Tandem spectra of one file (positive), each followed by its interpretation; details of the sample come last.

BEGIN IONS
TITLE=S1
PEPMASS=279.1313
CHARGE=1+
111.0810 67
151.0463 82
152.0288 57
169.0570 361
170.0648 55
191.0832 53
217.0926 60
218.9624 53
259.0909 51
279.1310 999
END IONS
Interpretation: C12H20N2NaO4+; most likely C12H20N2O4 as [M+Na]+. No structure assigned. Likely class: Carboxylic acids and derivatives. This ion alone may not settle the call. Confidence 0.92. tR 2.9 min.
Annotated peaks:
- 111.0810 = C7H11O+
- 151.0463 = C5H8N2NaO2+
- 169.0570 = C5H10N2NaO3+
- 217.0926 = C10H14N2NaO2+ (C2H6O2 lost)
- 279.1310 = C12H20N2NaO4+ (precursor)

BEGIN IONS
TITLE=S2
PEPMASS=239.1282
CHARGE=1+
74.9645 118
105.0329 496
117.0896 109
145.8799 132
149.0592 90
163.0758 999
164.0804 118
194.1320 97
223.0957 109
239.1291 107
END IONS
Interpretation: C13H19O4+; most likely C13H18O4 as [M+H]+. No structure assigned. Likely class: Benzene and substituted derivatives. Confidence 0.97. tR 4.2 min.
Annotated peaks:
- 105.0329 = C7H5O+
- 117.0896 = C6H13O2+
- 149.0592 = C9H9O2+ (C4H10O2 lost)
- 163.0758 = C10H11O2+ (C3H8O2 lost)
- 223.0957 = C12H15O4+ (CH4 lost)
- 239.1291 = C13H19O4+ (precursor)
Chance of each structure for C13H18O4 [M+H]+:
- 1-(2-hydroxypropoxy)propan-2-yl benzoate, CC(O)COCC(C)OC(=O)c1ccccc1: 0.30
- 3-(3-hydroxypropoxy)propyl benzoate, O=C(OCCCOCCCO)c1ccccc1: 0.12
- 2-(2-hydroxypropoxy)propyl benzoate, CC(O)COC(C)COC(=O)c1ccccc1: 0.06
- 1-(1-hydroxypropan-2-yloxy)propan-2-yl benzoate, CC(CO)OCC(C)OC(=O)c1ccccc1: 0.06
- 2-(1-hydroxypropan-2-yloxy)propyl benzoate, CC(CO)OC(C)COC(=O)c1ccccc1: 0.03
- none of these: 0.43

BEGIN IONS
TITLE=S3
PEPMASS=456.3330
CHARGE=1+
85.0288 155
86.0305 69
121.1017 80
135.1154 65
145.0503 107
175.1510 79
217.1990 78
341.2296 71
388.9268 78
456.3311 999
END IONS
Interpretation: Level 3: CAR 18:2;O2 | C25H45NO6 | [M+H]+. The places of the oxygens and of any double bond are not determined. tR 4.8 min.
Annotated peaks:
- 85.0288 = C4H5O2+
- 121.1017 = C9H13+
- 135.1154 = C10H15+
- 145.0503 = C6H9O4+
- 341.2296 = C19H33O5+
- 456.3311 = C25H46NO6+ (precursor)

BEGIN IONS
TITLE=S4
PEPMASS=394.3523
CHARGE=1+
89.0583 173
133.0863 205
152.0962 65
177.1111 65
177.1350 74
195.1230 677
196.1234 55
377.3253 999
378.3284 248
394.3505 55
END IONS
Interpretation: C21H48NO5+; most likely C21H44O5 as [M+NH4]+. No structure assigned. Likely class: Organooxygen compounds. Confidence 0.95. tR 7.2 min.
Annotated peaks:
- 195.1230 = C8H19O5+
- 377.3253 = C21H45O5+ (NH3 lost)
- 394.3505 = C21H48NO5+ (precursor)
Chance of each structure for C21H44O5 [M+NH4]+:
- 2-[2-[2-(2-tridecoxyethoxy)ethoxy]ethoxy]ethanol, CCCCCCCCCCCCCOCCOCCOCCOCCO: 0.24
- 2-[2-[2-[2-(11-methyldodecoxy)ethoxy]ethoxy]ethoxy]ethanol, CC(C)CCCCCCCCCCOCCOCCOCCOCCO: 0.10
- CCCCCCCCCC(C)CCOCCOCCOCCOCCO (in silico): 0.03
- none of these: 0.63

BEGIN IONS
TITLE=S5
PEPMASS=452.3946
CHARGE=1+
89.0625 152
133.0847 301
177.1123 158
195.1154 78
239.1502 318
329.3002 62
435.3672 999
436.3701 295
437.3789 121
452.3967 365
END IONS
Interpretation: C24H54NO6+; most likely C24H50O6 as [M+NH4]+. No structure assigned. Likely class: Organooxygen compounds. Confidence 0.95. tR 7.6 min.
Annotated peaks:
- 239.1502 = C10H23O6+
- 435.3672 = C24H51O6+ (NH3 lost)
- 452.3967 = C24H54NO6+ (precursor)
Chance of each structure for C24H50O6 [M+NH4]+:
- CCCCCCCCCCCCCCOCCOCCOCCOCCOCCO: 0.52
- none of these: 0.48

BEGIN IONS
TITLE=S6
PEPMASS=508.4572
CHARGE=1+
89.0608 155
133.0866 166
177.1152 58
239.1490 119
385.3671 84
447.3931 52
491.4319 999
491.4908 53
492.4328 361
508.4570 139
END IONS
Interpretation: C28H62NO6+; most likely C28H58O6 as [M+NH4]+. No structure assigned. Likely class: Organooxygen compounds. Confidence 0.95. tR 8.9 min.
Annotated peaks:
- 239.1490 = C10H23O6+
- 491.4319 = C28H59O6+ (NH3 lost)
- 508.4570 = C28H62NO6+ (precursor)
Chance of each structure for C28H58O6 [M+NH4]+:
- 2-[2-[2-[2-(2-octadecoxyethoxy)ethoxy]ethoxy]ethoxy]ethanol, CCCCCCCCCCCCCCCCCCOCCOCCOCCOCCOCCO: 0.44
- none of these: 0.56

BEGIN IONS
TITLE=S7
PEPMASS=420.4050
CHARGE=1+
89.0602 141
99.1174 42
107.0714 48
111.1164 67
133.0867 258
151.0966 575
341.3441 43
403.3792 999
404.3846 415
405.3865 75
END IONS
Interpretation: C24H54NO4+; most likely C24H50O4 as [M+NH4]+. No structure assigned. Confidence 0.96. tR 8.9 min.
Annotated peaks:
- 99.1174 = C7H15+
- 107.0714 = C4H11O3+
- 111.1164 = C8H15+
- 151.0966 = C6H15O4+
- 341.3441 = C22H45O2+ (C2H9NO2 lost)
- 403.3792 = C24H51O4+ (NH3 lost)
Chance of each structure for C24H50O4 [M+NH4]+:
- 2-[2-(2-octadecoxyethoxy)ethoxy]ethanol, CCCCCCCCCCCCCCCCCCOCCOCCOCCO: 0.50
- CC(C)CCCCCCCCCCCCCCCOCCOCCOCCO (in silico): 0.03
- none of these: 0.47

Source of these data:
Sample origin: Homo sapiens
Mass spectrometer: maXis
Sample metadata: material: skin swab, Armpit; clinical group: healthy; treatment: no beauty products; time: week 1.5; method: C18 positive ESI, maXis Q-TOF
Title: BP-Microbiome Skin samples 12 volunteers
